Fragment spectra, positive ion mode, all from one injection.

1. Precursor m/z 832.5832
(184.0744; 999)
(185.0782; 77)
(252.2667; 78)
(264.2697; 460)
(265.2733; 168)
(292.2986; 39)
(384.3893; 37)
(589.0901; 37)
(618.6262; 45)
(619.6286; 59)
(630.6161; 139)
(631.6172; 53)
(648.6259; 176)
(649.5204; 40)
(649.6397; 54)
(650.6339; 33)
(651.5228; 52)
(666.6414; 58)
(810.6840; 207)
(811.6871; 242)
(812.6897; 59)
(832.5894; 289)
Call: Main product ions: 630.6161 C42H80NO2+, 264.2697 C18H34N+, 252.2667 C17H34N+. Level 3: PC 40:7 | C48H82NO8P | [M+H]+. Sum composition; the individual chains are not resolved. It comes off at 5.8 min.

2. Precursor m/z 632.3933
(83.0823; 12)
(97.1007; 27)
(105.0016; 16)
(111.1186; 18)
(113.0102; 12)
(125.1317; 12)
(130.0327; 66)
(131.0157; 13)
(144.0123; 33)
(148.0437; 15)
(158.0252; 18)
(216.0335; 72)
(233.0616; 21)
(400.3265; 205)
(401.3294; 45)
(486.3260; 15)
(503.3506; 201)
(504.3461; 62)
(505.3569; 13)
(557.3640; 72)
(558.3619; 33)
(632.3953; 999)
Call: Ion C31H58N3O8S+, likely [M+H]+ of C31H57N3O8S; structure open. It comes off at 5.9 min.
Ranked candidates for C31H57N3O8S [M+H]+: CCCCCCCCCCCCCCCCCCOC(=O)CCSCC(NC(=O)CCC(N)C(=O)O)C(=O)NCC(=O)O (in silico) (22%); something else (78%)

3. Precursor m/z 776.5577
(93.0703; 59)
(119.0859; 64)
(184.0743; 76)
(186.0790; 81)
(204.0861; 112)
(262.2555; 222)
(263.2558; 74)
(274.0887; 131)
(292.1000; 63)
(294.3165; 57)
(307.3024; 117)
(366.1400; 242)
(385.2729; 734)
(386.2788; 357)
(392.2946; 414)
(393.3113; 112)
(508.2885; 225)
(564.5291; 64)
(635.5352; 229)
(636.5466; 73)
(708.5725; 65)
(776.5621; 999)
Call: Ion formula C45H79NO7P+; adduct and structure open. It comes off at 6.1 min.

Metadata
Source: Mus musculus
Acquired on: Bruker impact HD (Q-TOF)
Preparation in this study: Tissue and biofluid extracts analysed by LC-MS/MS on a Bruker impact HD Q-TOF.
Run details: material: maternal brain; treatment: poly(I:C) (maternal immune stimulation); time: embryonic day 17.5
Title: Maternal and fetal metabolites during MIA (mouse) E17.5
